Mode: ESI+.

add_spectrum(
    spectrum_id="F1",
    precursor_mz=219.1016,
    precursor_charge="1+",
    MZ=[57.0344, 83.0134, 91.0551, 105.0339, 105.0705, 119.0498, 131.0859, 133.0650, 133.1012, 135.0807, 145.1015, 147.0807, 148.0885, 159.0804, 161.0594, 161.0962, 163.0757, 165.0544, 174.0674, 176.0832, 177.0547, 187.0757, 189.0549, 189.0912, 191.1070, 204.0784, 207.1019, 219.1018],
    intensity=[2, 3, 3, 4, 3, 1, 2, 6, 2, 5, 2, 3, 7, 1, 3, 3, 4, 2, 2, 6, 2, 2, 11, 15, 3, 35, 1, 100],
    annotation=["C3H5O+", "C4H3O2+", "C7H7+", "C7H5O+", "C8H9+", "", "C10H11+ loss of C3H4O3", "C9H9O+ loss of C4H6O2", "C10H13+ loss of C3H2O3", "C9H11O+ loss of C4H4O2", "C11H13+ loss of C2H2O3", "C10H11O+ loss of C3H4O2", "C10H12O+•", "", "C10H9O2+ loss of C3H6O", "C11H13O+ loss of C2H2O2", "C10H11O2+ loss of C3H4O", "C9H9O3+ loss of C4H6", "", "C11H12O2+•", "C10H9O3+ loss of C3H6", "C12H11O2+ loss of CH4O", "C11H9O3+ loss of C2H6", "C12H13O2+ loss of CH2O", "C12H15O2+ loss of CO", "C12H12O3+•", "", "C13H15O3+ (precursor)"]
)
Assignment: Ion formula C13H15O3+; adduct and structure open.

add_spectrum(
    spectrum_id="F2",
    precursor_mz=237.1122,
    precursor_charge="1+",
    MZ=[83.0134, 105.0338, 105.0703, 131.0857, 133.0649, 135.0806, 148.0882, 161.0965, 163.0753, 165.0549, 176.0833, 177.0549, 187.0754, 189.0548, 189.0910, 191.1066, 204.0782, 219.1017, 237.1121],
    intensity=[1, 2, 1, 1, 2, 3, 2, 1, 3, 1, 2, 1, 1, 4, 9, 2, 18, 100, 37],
    annotation=["", "", "", "", "", "", "", "", "", "", "", "", "", "C11H9O3+ loss of C2H8O", "C12H13O2+ loss of CH4O2", "", "C12H12O3+•", "C13H15O3+ loss of H2O", "C13H17O4+ (precursor)"]
)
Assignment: Ion formula C13H17O4+; adduct and structure open.

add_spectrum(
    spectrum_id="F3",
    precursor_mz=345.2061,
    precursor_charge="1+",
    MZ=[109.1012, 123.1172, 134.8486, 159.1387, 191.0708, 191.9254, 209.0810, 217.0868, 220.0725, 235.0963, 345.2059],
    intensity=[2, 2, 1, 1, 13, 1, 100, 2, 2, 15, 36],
    annotation=["", "", "", "", "C11H11O3+", "", "C11H13O4+", "", "", "C13H15O4+", "C21H29O4+ (precursor)"]
)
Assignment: Ion formula C21H29O4+; adduct and structure open.

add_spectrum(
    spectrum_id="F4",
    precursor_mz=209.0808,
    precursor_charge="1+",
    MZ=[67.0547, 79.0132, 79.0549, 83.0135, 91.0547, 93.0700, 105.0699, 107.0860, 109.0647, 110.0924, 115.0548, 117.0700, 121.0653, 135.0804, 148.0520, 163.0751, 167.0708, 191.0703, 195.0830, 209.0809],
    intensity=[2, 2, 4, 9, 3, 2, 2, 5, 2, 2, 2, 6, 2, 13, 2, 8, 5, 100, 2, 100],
    annotation=["", "", "", "C4H3O2+", "", "", "", "C8H11+", "", "", "", "C9H9+ loss of C2H4O4", "", "C9H11O+ loss of C2H2O3", "", "C10H11O2+ loss of CH2O2", "C9H11O3+ loss of C2H2O", "C11H11O3+ loss of H2O", "", "C11H13O4+ (precursor)"]
)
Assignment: Ion formula C11H13O4+; adduct and structure open. Co-elutes with F3, which gives this ion as a fragment: possibly formed in the source.

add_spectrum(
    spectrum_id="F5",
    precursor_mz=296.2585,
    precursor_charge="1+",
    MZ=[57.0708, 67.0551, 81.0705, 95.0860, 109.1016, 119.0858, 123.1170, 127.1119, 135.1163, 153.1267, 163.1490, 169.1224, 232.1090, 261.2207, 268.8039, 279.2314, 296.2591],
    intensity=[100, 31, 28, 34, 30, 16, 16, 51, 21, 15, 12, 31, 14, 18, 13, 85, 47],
    annotation=["C4H9+", "C5H7+", "C6H9+", "C7H11+", "C8H13+", "C9H11+", "C9H15+", "C8H15O+", "C10H15+", "C10H17O+", "C12H19+", "C10H17O2+", "", "", "", "", "C18H34NO2+ (precursor)"]
)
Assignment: Ion formula C18H34NO2+; adduct and structure open.

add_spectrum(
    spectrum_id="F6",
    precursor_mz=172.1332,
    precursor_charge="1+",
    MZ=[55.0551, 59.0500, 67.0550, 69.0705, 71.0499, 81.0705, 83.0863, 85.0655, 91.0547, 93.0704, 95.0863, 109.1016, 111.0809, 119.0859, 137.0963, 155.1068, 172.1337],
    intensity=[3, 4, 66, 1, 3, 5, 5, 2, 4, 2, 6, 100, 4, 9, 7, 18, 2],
    annotation=["", "", "C5H7+", "", "", "C6H9+ loss of C3H9NO2", "C6H11+ loss of C3H7NO2", "", "", "", "C7H11+ loss of C2H7NO2", "C8H13+ loss of CH5NO2", "C7H11O+ loss of C2H7NO", "C9H11+ loss of 2 H2O + NH3", "C9H13O+ loss of H2O + NH3", "C9H15O2+ loss of NH3", "C9H18NO2+ (precursor)"]
)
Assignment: Ion formula C9H18NO2+; adduct and structure open.

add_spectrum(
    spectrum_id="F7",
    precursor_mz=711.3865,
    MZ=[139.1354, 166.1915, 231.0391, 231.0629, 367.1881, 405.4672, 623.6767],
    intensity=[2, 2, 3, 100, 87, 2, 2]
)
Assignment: Not annotated.

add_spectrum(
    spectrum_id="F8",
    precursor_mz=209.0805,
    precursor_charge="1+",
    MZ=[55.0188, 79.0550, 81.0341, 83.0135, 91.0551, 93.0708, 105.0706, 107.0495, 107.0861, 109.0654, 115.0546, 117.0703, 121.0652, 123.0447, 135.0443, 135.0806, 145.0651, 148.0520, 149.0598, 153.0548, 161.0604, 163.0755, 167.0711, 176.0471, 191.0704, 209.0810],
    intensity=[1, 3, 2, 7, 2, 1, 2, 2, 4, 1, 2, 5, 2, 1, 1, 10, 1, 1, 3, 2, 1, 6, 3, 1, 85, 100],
    annotation=["", "", "", "", "", "", "C8H9+", "C7H7O+", "", "", "", "", "C8H9O+ loss of C3H4O3", "", "C8H7O2+ loss of C3H6O2", "C9H11O+ loss of C2H2O3", "", "", "C9H9O2+ loss of C2H4O2", "", "", "C10H11O2+ loss of CH2O2", "C9H11O3+ loss of C2H2O", "", "C11H11O3+ loss of H2O", "C11H13O4+ (precursor)"]
)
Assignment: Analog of 1-acetyl-2,4-dimethoxybenzene (COc1ccc(C(C)=O)c(OC)c1); mass difference +27.9949, +CO. So [M+H]+ of C11H12O4. The link is tentative. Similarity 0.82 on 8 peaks.

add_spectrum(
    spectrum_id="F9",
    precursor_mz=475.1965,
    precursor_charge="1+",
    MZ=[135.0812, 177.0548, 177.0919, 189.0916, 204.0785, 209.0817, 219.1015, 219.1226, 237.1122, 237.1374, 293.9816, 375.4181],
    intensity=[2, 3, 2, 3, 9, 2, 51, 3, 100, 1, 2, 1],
    annotation=["", "", "", "", "", "", "C13H15O3+", "", "C13H17O4+", "", "", ""]
)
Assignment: Ion formula probably C25H31O9+.

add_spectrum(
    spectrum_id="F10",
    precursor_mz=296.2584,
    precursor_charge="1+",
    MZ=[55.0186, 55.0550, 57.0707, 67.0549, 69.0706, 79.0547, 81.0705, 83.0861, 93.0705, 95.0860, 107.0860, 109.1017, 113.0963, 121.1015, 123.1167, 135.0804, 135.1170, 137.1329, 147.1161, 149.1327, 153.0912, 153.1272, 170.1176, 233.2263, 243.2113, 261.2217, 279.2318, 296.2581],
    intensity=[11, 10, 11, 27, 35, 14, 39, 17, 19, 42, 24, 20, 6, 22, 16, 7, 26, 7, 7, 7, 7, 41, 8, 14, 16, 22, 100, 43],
    annotation=["C3H3O+", "C4H7+", "C4H9+", "C5H7+", "C5H9+", "C6H7+", "C6H9+", "C6H11+", "C7H9+", "C7H11+", "C8H11+", "C8H13+", "C7H13O+", "C9H13+", "C9H15+", "C9H11O+", "C10H15+", "C10H17+", "", "C11H17+", "C9H13O2+", "C10H17O+", "C9H16NO2+", "C17H29+ loss of CH5NO2", "C18H27+ loss of 2 H2O + NH3", "C18H29O+ loss of H2O + NH3", "C18H31O2+ loss of NH3", "C18H34NO2+ (precursor)"]
)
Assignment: Ion formula C18H34NO2+; adduct and structure open.

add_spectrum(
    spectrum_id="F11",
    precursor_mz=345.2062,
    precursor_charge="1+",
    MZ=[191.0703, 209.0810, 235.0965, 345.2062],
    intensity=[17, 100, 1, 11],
    annotation=["C11H11O3+", "C11H13O4+", "", "C21H29O4+ (precursor)"]
)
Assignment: Ion formula C21H29O4+; adduct and structure open.

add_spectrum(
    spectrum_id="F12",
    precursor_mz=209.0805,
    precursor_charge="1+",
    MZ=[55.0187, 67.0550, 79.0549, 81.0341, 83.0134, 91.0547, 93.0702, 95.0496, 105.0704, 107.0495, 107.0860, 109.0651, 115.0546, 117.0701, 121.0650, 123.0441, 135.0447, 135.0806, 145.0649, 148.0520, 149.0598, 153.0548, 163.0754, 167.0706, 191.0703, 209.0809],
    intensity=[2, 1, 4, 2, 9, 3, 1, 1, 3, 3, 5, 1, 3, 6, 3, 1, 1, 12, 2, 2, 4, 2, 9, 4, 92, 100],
    annotation=["", "", "", "", "", "", "", "", "C8H9+", "C7H7O+", "", "", "", "", "C8H9O+ loss of C3H4O3", "", "C8H7O2+ loss of C3H6O2", "C9H11O+ loss of C2H2O3", "", "", "C9H9O2+ loss of C2H4O2", "", "C10H11O2+ loss of CH2O2", "C9H11O3+ loss of C2H2O", "C11H11O3+ loss of H2O", "C11H13O4+ (precursor)"]
)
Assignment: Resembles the [M+H]+ spectrum of 1-acetyl-2,4-dimethoxybenzene (COc1ccc(C(C)=O)c(OC)c1, m/z 181.0859); the precursor differs by +CO. That gives C11H12O4 ([M+H]+). Treat the relationship as a lead only. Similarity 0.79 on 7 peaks. Possibly an in-source product of F11.

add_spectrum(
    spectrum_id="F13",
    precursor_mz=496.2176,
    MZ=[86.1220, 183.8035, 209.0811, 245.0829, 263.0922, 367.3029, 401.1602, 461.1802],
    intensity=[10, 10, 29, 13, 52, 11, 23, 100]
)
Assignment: No confident match or formula.

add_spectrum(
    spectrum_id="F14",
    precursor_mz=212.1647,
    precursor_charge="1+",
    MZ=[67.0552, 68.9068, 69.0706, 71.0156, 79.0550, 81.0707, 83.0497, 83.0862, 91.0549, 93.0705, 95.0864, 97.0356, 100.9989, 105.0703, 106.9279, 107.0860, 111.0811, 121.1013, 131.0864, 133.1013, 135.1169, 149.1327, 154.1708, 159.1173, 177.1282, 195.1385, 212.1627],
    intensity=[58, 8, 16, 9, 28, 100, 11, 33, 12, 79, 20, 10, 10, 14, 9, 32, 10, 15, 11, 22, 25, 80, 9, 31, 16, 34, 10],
    annotation=["C5H7+", "", "C5H9+", "", "C6H7+", "C6H9+", "C5H7O+", "C6H11+", "C7H7+", "C7H9+", "C7H11+", "", "", "C8H9+", "", "C8H11+", "C7H11O+", "C9H13+ loss of C3H9NO2", "C10H11+ loss of C2H11NO2", "C10H13+ loss of C2H9NO2", "C10H15+ loss of C2H7NO2", "C11H17+ loss of CH5NO2", "", "C12H15+ loss of 2 H2O + NH3", "C12H17O+ loss of H2O + NH3", "C12H19O2+ loss of NH3", "C12H22NO2+ (precursor)"]
)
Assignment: Ion formula C12H22NO2+; adduct and structure open.

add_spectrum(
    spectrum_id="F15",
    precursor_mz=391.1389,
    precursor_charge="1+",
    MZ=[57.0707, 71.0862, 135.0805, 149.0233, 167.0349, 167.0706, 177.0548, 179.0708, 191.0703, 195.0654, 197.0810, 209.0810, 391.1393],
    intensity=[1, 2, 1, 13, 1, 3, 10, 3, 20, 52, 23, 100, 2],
    annotation=["", "", "", "C8H5O3+", "", "", "C10H9O3+", "", "C11H11O3+", "C10H11O4+", "C10H13O4+", "C11H13O4+", "C20H23O8+ (precursor)"]
)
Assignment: Ion C20H23O8+, likely [M+H]+ of C20H22O8; structure open.
Candidates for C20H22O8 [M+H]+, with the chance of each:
COc1cc(O)c(C(C)=O)c(O)c1CC1=C(O)C(C)(C)C(=O)C(C(C)=O)=C1O, p=0.07
COc1c(Cc2c(O)c(C)c(OC)c(C(C)=O)c2O)c(O)cc(O)c1C(C)=O, p=0.05
none of these, p=0.88

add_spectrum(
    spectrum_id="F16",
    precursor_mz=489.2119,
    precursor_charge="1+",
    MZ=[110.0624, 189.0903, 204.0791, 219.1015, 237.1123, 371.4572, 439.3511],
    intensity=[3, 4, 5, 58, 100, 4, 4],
    annotation=["", "", "", "C13H15O3+", "C13H17O4+", "", ""]
)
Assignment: Ion formula C26H33O9+; adduct and structure open.

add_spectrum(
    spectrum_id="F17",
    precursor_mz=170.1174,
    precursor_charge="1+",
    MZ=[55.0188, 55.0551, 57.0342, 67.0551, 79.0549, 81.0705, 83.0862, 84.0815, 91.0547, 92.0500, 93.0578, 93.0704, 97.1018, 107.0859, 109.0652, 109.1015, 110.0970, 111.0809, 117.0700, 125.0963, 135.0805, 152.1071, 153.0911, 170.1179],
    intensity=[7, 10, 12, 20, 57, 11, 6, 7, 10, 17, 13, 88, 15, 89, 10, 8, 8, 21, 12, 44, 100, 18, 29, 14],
    annotation=["C3H3O+", "C4H7+", "C3H5O+", "C5H7+", "C6H7+ loss of C3H9NO2", "C6H9+ loss of C3H7NO2", "C6H11+ loss of C3H5NO2", "C5H10N+ loss of C4H6O2", "C7H7+ loss of C2H9NO2", "C6H6N+ loss of C3H10O2", "C6H7N+•", "C7H9+ loss of C2H7NO2", "C7H13+ loss of C2H3NO2", "C8H11+ loss of CH5NO2", "C7H9O+ loss of C2H7NO", "C8H13+ loss of CH3NO2", "C7H12N+ loss of C2H4O2", "C7H11O+ loss of C2H5NO", "C9H9+ loss of 2 H2O + NH3", "C8H13O+ loss of CH3NO", "C9H11O+ loss of H2O + NH3", "C9H14NO+ loss of H2O", "C9H13O2+ loss of NH3", "C9H16NO2+ (precursor)"]
)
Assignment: Ion formula C9H16NO2+; adduct and structure open.

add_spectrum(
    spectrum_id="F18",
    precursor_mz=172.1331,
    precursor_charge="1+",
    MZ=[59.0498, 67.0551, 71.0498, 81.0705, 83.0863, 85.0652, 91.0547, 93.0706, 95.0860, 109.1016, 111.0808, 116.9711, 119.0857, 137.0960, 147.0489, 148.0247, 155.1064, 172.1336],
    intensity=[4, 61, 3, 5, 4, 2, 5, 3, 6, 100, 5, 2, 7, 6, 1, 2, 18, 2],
    annotation=["C3H7O+", "C5H7+", "", "C6H9+ loss of C3H9NO2", "C6H11+ loss of C3H7NO2", "", "C7H7+ loss of C2H11NO2", "", "C7H11+ loss of C2H7NO2", "C8H13+ loss of CH5NO2", "C7H11O+ loss of C2H7NO", "", "C9H11+ loss of 2 H2O + NH3", "C9H13O+ loss of H2O + NH3", "", "", "C9H15O2+ loss of NH3", "C9H18NO2+ (precursor)"]
)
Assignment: Ion formula C9H18NO2+; adduct and structure open.

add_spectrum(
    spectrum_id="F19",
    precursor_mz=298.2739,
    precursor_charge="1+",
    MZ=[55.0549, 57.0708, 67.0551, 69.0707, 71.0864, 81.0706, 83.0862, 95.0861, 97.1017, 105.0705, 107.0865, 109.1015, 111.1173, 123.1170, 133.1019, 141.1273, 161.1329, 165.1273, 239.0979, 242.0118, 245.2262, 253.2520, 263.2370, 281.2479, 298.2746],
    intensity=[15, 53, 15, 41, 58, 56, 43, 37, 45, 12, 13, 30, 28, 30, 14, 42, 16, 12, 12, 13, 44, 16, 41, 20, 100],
    annotation=["C4H7+", "C4H9+", "C5H7+", "C5H9+", "C5H11+", "C6H9+", "C6H11+", "C7H11+", "C7H13+", "C8H9+", "C8H11+", "C8H13+", "C8H15+", "C9H15+", "C10H13+", "C9H17O+", "C12H17+", "", "", "", "C18H29+ loss of 2 H2O + NH3", "", "C18H31O+ loss of H2O + NH3", "C18H33O2+ loss of NH3", "C18H36NO2+ (precursor)"]
)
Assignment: Ion formula C18H36NO2+; adduct and structure open.

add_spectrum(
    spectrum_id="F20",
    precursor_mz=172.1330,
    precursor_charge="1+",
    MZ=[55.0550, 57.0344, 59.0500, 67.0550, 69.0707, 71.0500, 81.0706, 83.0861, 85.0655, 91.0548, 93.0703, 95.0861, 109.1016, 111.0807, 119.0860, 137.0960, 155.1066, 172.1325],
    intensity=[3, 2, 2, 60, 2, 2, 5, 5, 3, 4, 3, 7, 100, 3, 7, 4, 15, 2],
    annotation=["", "", "", "C5H7+", "", "", "C6H9+ loss of C3H9NO2", "C6H11+ loss of C3H7NO2", "", "", "", "C7H11+ loss of C2H7NO2", "C8H13+ loss of CH5NO2", "", "C9H11+ loss of 2 H2O + NH3", "", "C9H15O2+ loss of NH3", "C9H18NO2+ (precursor)"]
)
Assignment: Ion formula C9H18NO2+; adduct and structure open.

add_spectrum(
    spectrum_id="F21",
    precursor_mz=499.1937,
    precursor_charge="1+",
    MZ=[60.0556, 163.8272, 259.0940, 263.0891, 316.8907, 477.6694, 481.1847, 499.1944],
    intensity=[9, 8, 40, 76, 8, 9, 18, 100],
    annotation=["", "", "C13H16NaO4+", "C12H16NaO5+", "", "", "C25H30NaO8+ loss of H2O", "C25H32NaO9+ (precursor)"]
)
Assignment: Ion formula C25H32NaO9+; adduct and structure open.

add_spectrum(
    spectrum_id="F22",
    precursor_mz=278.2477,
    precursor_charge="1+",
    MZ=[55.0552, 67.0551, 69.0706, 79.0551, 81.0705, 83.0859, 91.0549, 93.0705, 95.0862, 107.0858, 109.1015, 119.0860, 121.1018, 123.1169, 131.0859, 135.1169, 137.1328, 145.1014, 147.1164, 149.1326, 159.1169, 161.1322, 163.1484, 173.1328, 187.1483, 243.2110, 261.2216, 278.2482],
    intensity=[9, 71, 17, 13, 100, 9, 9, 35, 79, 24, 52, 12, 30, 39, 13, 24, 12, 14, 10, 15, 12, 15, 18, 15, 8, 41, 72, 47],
    annotation=["C4H7+", "C5H7+", "C5H9+", "C6H7+", "C6H9+", "C6H11+", "C7H7+", "C7H9+", "C7H11+", "C8H11+", "C8H13+", "C9H11+", "C9H13+", "C9H15+", "C10H11+", "C10H15+", "C10H17+", "C11H13+", "C11H15+", "C11H17+", "", "C12H17+", "C12H19+", "", "", "C18H27+ loss of H2O + NH3", "C18H29O+ loss of NH3", "C18H32NO+ (precursor)"]
)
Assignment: Ion formula C18H32NO+; adduct and structure open.
